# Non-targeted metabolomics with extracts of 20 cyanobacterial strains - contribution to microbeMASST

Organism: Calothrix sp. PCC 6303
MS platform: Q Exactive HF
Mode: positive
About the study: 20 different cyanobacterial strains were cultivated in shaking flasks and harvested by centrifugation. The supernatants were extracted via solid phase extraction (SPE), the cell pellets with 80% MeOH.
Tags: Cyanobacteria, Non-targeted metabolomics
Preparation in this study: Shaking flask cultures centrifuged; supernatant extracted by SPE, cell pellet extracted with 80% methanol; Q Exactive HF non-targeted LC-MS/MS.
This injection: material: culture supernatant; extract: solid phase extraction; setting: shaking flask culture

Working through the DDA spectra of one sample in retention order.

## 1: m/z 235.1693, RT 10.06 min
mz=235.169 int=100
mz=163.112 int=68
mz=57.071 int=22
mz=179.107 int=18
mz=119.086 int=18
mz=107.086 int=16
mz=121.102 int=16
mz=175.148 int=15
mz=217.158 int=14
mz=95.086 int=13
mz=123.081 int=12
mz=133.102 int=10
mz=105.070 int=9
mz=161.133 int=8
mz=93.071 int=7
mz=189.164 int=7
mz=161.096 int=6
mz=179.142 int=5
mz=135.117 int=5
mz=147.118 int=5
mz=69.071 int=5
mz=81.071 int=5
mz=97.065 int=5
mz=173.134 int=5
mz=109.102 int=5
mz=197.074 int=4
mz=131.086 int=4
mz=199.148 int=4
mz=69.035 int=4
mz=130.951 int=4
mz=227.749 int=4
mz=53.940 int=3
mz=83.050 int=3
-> The ion is C15H23O2+. Confidence 1.00.
Fragment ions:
235.169: C15H23O2+ precursor
217.158: C15H21O+ loss of H2O
199.148: C15H19+ loss of 2 H2O
189.164: C14H21+ loss of CH2O2
179.107: C11H15O2+ loss of C4H8
175.148: C13H19+ loss of C2H4O2
173.134: C13H17+ loss of C2H6O2
163.112: C11H15O+ loss of C4H8O
161.133: C12H17+ loss of C3H6O2
161.096: C11H13O+ loss of C4H10O
147.118: C11H15+ loss of C4H8O2
135.117: C10H15+
133.102: C10H13+
131.086: C10H11+
123.081: C8H11O+
121.102: C9H13+
119.086: C9H11+
109.102: C8H13+
107.086: C8H11+
105.070: C8H9+
97.065: C6H9O+
95.086: C7H11+
93.071: C7H9+
83.050: C5H7O+
81.071: C6H9+
69.071: C5H9+
69.035: C4H5O+
57.071: C4H9+

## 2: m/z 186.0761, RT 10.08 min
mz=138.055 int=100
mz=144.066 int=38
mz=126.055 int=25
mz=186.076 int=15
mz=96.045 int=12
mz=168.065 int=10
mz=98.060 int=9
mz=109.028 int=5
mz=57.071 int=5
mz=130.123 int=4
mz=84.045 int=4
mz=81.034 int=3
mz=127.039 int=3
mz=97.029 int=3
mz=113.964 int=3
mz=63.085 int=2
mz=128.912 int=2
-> The ion is C8H12NO4+. Class: Organooxygen compounds. Confidence 1.00.
Fragment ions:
186.076: C8H12NO4+ precursor
168.065: C8H10NO3+ loss of H2O
144.066: C6H10NO3+ loss of C2H2O
138.055: C7H8NO2+ loss of CH4O2
126.055: C6H8NO2+ loss of C2H4O2
109.028: C6H5O2+ loss of C2H7NO2
98.060: C5H8NO+ loss of C3H4O3
96.045: C5H6NO+ loss of C3H6O3
84.045: C4H6NO+
57.071: C4H9+
Structure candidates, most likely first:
30% N-acetylglucosamine, CC(=O)NC1C(O)OC(CO)C(O)C1O as [M+H-2H2O]+
13% N-Acetyl-D-Mannosamine, CC(=O)NC(C=O)C(O)C(O)C(O)CO as [M+H-2H2O]+
9% CC(=O)NC1C2OCC(O2)C(O)C1O as [M+H-H2O]+
8% 2-Acetamidoglucal, CC(=O)NC1=COC(CO)C(O)C1O as [M+H-H2O]+
6% CC(=O)NC1=CC(O)C(CO)OC1O as [M+H-H2O]+
34% none of these

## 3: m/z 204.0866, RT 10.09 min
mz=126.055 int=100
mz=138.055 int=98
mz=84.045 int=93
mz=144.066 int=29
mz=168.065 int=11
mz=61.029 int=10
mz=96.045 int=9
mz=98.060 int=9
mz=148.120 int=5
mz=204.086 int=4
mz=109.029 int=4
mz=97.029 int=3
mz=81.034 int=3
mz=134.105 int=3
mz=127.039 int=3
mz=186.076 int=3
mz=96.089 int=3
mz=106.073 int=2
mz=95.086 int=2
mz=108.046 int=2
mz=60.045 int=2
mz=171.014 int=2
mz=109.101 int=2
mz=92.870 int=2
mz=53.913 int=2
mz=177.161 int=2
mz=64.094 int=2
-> The ion is C8H14NO5+. Class: Organooxygen compounds. Confidence 1.00.
Fragment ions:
204.086: C8H14NO5+ precursor
168.065: C8H10NO3+ loss of 2 H2O
144.066: C6H10NO3+ loss of C2H4O2
138.055: C7H8NO2+ loss of CH6O3
126.055: C6H8NO2+ loss of C2H6O3
98.060: C5H8NO+
96.045: C5H6NO+
84.045: C4H6NO+
61.029: C2H5O2+

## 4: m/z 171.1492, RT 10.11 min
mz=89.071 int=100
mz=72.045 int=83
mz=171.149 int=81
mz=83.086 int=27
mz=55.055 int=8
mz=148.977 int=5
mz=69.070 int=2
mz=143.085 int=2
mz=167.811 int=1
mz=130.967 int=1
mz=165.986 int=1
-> Ion C9H19N2O+, likely [M+H]+ of C9H18N2O; structure open. Confidence 0.91.
Fragment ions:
171.149: C9H19N2O+ precursor
89.071: C3H9N2O+ loss of C6H10
83.086: C6H11+ loss of C3H8N2O
72.045: C3H6NO+ loss of C6H13N
55.055: C4H7+
Structure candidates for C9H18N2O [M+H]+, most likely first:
28% 3-Cyclohexyl-1,1-dimethylurea, CN(C)C(=O)NC1CCCCC1
72% none of these

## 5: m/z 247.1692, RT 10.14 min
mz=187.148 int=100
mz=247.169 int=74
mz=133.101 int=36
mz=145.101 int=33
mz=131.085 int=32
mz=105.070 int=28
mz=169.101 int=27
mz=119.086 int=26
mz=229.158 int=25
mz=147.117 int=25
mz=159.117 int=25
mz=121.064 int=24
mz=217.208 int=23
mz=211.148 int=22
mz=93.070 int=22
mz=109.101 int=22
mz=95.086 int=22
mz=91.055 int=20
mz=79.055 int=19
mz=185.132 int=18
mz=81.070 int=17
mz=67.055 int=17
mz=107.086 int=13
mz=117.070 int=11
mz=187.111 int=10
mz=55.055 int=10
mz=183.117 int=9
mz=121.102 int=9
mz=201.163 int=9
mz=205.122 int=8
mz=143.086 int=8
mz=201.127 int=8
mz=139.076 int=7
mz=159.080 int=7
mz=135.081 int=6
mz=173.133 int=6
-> The ion is C16H23O2+. Confidence 1.00.
Fragment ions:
247.169: C16H23O2+ precursor
211.148: C16H19+ loss of 2 H2O
201.163: C15H21+ loss of CH2O2
187.148: C14H19+ loss of C2H4O2
185.132: C14H17+ loss of C2H6O2
183.117: C14H15+ loss of C2H8O2
173.133: C13H17+ loss of C3H6O2
169.101: C13H13+ loss of C3H10O2
159.117: C12H15+ loss of C4H8O2
159.080: C11H11O+ loss of C5H12O
147.117: C11H15+
145.101: C11H13+
143.086: C11H11+
139.076: C8H11O2+
135.081: C9H11O+
133.101: C10H13+
131.085: C10H11+
121.102: C9H13+
121.064: C8H9O+
119.086: C9H11+
117.070: C9H9+
109.101: C8H13+
107.086: C8H11+
105.070: C8H9+
95.086: C7H11+
93.070: C7H9+
91.055: C7H7+
81.070: C6H9+
79.055: C6H7+
67.055: C5H7+
55.055: C4H7+

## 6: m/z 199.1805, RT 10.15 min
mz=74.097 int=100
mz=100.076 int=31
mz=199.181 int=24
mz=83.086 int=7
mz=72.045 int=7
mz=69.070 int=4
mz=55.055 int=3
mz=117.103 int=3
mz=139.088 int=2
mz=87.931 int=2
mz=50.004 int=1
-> Ion C11H23N2O+, likely [M+H]+ of C11H22N2O; structure open. Class: Organic carbonic acids and derivatives. Confidence 0.96.
Fragment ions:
199.181: C11H23N2O+ precursor
100.076: C5H10NO+ loss of C6H13N
83.086: C6H11+
74.097: C4H12N+
72.045: C3H6NO+
Structure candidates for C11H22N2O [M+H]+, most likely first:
20% 3-cyclohexyl-1,1-diethylurea, CCN(CC)C(=O)NC1CCCCC1
80% none of these

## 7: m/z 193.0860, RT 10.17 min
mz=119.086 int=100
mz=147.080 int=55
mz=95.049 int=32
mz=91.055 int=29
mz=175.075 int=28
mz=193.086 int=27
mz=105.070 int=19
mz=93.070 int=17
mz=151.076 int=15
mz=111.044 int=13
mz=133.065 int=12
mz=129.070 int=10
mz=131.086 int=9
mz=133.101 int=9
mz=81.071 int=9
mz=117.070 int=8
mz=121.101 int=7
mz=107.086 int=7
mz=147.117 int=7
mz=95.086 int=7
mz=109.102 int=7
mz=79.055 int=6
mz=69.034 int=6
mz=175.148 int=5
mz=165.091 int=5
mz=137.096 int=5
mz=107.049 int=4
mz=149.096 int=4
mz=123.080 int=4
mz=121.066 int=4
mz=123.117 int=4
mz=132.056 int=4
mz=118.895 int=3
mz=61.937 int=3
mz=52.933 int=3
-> The ion is C11H13O3+. Confidence 1.00.
Fragment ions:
193.086: C11H13O3+ precursor
175.075: C11H11O2+ loss of H2O
165.091: C10H13O2+ loss of CO
151.076: C9H11O2+ loss of C2H2O
149.096: C10H13O+ loss of CO2
147.080: C10H11O+ loss of CH2O2
137.096: C9H13O+ loss of C2O2
133.065: C9H9O+ loss of C2H4O2
131.086: C10H11+ loss of CH2O3
129.070: C10H9+ loss of CH2O2 + H2O
123.080: C8H11O+ loss of C3H2O2
121.101: C9H13+ loss of C2O3
121.066: C8H9O+ loss of C3H4O2
119.086: C9H11+ loss of C2H2O3
117.070: C9H9+ loss of C2H4O3
111.044: C6H7O2+ loss of C5H6O
109.102: C8H13+ loss of C3O3
107.086: C8H11+ loss of C3H2O3
107.049: C7H7O+ loss of C4H6O2
105.070: C8H9+ loss of C3H4O3
95.086: C7H11+ loss of C4H2O3
95.049: C6H7O+ loss of C5H6O2
93.070: C7H9+
91.055: C7H7+
81.071: C6H9+
79.055: C6H7+
69.034: C4H5O+

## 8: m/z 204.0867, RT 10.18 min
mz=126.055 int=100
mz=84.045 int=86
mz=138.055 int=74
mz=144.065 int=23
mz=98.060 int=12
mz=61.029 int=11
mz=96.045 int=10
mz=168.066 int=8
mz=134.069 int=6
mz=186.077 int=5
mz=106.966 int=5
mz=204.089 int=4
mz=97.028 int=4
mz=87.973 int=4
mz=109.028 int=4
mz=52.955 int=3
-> The ion is C8H14NO5+. Class: Organooxygen compounds. Confidence 1.00.
Fragment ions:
204.089: C8H14NO5+ precursor
186.077: C8H12NO4+ loss of H2O
168.066: C8H10NO3+ loss of 2 H2O
144.065: C6H10NO3+ loss of C2H4O2
138.055: C7H8NO2+ loss of CH6O3
126.055: C6H8NO2+ loss of C2H6O3
98.060: C5H8NO+
97.028: C5H5O2+
96.045: C5H6NO+
84.045: C4H6NO+
61.029: C2H5O2+

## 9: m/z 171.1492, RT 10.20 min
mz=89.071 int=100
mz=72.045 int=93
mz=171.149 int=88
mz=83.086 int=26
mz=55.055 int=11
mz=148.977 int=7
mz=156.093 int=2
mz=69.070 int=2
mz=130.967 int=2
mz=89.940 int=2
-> Ion C9H19N2O+, likely [M+H]+ of C9H18N2O; structure open. Confidence 0.91.
Fragment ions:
171.149: C9H19N2O+ precursor
89.071: C3H9N2O+ loss of C6H10
83.086: C6H11+ loss of C3H8N2O
72.045: C3H6NO+ loss of C6H13N
55.055: C4H7+
Structure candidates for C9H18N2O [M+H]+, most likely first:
28% 3-Cyclohexyl-1,1-dimethylurea, CN(C)C(=O)NC1CCCCC1
72% none of these

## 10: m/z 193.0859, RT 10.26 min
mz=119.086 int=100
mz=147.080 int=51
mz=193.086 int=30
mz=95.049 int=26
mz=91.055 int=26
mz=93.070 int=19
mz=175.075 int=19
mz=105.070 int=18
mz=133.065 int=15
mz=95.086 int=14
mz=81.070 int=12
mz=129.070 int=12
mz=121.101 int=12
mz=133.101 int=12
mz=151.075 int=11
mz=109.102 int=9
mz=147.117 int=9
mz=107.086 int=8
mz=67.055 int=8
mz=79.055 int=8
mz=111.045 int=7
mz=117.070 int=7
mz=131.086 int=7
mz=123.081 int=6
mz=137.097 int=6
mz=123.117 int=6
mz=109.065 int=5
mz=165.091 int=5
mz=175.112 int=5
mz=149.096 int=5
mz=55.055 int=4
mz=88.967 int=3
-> Level 3: related to the [M+H]+ ion of 7alpha-Hydroxydehydrocostus lactone, C=C1CCC2(O)C(=C)C(=O)OC2C2C(=C)CCC12, with -C4H6 (-54.0470 Da). That gives C11H12O3 ([M+H]+). The formula is firmer than the structure.
Fragment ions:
193.086: C11H13O3+ precursor
165.091: C10H13O2+ loss of CO
149.096: C10H13O+ loss of CO2
147.080: C10H11O+ loss of CH2O2
137.097: C9H13O+ loss of C2O2
133.065: C9H9O+ loss of C2H4O2
131.086: C10H11+ loss of CH2O3
129.070: C10H9+ loss of CH2O2 + H2O
123.081: C8H11O+ loss of C3H2O2
121.101: C9H13+ loss of C2O3
119.086: C9H11+ loss of C2H2O3
117.070: C9H9+ loss of C2H4O3
111.045: C6H7O2+ loss of C5H6O
109.102: C8H13+ loss of C3O3
109.065: C7H9O+ loss of C4H4O2
107.086: C8H11+ loss of C3H2O3
105.070: C8H9+ loss of C3H4O3
95.086: C7H11+ loss of C4H2O3
95.049: C6H7O+ loss of C5H6O2
93.070: C7H9+
91.055: C7H7+
81.070: C6H9+
79.055: C6H7+
67.055: C5H7+
55.055: C4H7+

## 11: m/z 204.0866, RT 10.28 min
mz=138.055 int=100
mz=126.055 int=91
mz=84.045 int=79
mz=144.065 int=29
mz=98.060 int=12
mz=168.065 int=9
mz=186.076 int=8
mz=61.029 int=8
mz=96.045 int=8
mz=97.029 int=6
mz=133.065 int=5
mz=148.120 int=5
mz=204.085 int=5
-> Neutral formula C8H15NO6 ([M+H-H2O]+); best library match N-acetylglucosamine, SMILES CC(O)=NC1C(O)OC(CO)C(O)C1O. Regioisomers cannot be ruled out by MS2.
Fragment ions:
204.085: C8H14NO5+ precursor
186.076: C8H12NO4+ loss of H2O
168.065: C8H10NO3+ loss of 2 H2O
144.065: C6H10NO3+ loss of C2H4O2
138.055: C7H8NO2+ loss of CH6O3
126.055: C6H8NO2+ loss of C2H6O3
98.060: C5H8NO+
97.029: C5H5O2+
96.045: C5H6NO+
84.045: C4H6NO+
61.029: C2H5O2+

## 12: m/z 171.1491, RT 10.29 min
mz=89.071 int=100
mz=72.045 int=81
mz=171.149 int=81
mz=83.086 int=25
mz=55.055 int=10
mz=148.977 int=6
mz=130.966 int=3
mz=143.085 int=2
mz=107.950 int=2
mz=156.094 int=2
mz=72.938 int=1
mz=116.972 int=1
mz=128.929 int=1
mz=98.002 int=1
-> Ion C9H19N2O+, likely [M+H]+ of C9H18N2O; structure open. Confidence 0.90.
Fragment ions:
171.149: C9H19N2O+ precursor
89.071: C3H9N2O+ loss of C6H10
83.086: C6H11+ loss of C3H8N2O
72.045: C3H6NO+ loss of C6H13N
55.055: C4H7+
Structure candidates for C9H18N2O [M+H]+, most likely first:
28% 3-Cyclohexyl-1,1-dimethylurea, CN(C)C(=O)NC1CCCCC1
72% none of these

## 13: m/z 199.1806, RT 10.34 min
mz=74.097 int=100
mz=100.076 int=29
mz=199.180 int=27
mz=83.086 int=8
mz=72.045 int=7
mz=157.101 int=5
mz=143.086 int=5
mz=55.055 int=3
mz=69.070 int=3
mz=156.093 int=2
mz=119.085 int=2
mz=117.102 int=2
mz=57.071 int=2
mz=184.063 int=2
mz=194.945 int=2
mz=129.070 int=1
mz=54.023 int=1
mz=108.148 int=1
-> Ion C11H23N2O+, likely [M+H]+ of C11H22N2O; structure open. Class: Organic carbonic acids and derivatives. Confidence 0.95.
Fragment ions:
199.180: C11H23N2O+ precursor
100.076: C5H10NO+ loss of C6H13N
83.086: C6H11+
74.097: C4H12N+
72.045: C3H6NO+
Structure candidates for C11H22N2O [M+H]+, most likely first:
20% 3-cyclohexyl-1,1-diethylurea, CCN(CC)C(=O)NC1CCCCC1
80% none of these

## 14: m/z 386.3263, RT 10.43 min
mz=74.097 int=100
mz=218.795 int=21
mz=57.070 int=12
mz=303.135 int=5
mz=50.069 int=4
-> The ion is C22H44NO4+. Confidence 1.00.
Fragment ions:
74.097: C4H12N+
57.070: C4H9+

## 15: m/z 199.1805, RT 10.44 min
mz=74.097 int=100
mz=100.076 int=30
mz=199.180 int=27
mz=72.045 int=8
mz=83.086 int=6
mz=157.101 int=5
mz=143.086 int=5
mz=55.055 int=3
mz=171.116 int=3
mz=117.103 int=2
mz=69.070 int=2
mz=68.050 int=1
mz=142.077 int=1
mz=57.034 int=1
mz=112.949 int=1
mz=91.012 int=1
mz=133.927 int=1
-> Ion C11H23N2O+, likely [M+H]+ of C11H22N2O; structure open. Class: Organic carbonic acids and derivatives. Confidence 0.95.
Fragment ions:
199.180: C11H23N2O+ precursor
100.076: C5H10NO+ loss of C6H13N
83.086: C6H11+
74.097: C4H12N+
72.045: C3H6NO+
Structure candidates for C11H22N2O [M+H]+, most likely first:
20% 3-cyclohexyl-1,1-diethylurea, CCN(CC)C(=O)NC1CCCCC1
80% none of these

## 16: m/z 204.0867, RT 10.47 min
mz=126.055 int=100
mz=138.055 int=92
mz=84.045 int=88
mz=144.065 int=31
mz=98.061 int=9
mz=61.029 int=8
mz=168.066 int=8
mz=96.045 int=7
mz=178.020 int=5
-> Level 2: N-acetylglucosamine | C8H15NO6 | [M+H-H2O]+ | CC(O)=NC1C(O)OC(CO)C(O)C1O No standard was run, so an isomer is possible.
Fragment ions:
168.066: C8H10NO3+ loss of 2 H2O
144.065: C6H10NO3+ loss of C2H4O2
138.055: C7H8NO2+ loss of CH6O3
126.055: C6H8NO2+ loss of C2H6O3
98.061: C5H8NO+
96.045: C5H6NO+
84.045: C4H6NO+
61.029: C2H5O2+

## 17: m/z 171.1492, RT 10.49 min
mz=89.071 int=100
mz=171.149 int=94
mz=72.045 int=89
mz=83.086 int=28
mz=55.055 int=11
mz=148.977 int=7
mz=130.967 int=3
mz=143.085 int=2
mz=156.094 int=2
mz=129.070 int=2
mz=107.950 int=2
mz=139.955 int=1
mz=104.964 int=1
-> Ion C9H19N2O+, likely [M+H]+ of C9H18N2O; structure open. Confidence 0.90.
Fragment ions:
171.149: C9H19N2O+ precursor
89.071: C3H9N2O+ loss of C6H10
83.086: C6H11+ loss of C3H8N2O
72.045: C3H6NO+ loss of C6H13N
55.055: C4H7+
Structure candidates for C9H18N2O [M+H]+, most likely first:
28% 3-Cyclohexyl-1,1-dimethylurea, CN(C)C(=O)NC1CCCCC1
72% none of these

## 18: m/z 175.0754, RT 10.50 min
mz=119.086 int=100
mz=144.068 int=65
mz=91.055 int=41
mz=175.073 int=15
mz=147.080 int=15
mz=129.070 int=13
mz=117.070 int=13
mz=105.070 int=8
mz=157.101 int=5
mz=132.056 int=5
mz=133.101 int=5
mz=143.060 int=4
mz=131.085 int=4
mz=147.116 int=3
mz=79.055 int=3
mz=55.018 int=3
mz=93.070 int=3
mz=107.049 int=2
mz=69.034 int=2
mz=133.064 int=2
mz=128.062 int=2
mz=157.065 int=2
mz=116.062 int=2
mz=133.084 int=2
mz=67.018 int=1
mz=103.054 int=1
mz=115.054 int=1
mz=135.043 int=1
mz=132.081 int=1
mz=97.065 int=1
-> The ion is C11H11O2+. Confidence 1.00.
Fragment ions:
147.080: C10H11O+ loss of CO
129.070: C10H9+ loss of CH2O2
119.086: C9H11+ loss of C2O2
117.070: C9H9+ loss of C2H2O2
105.070: C8H9+ loss of C3H2O2
91.055: C7H7+ loss of C4H4O2
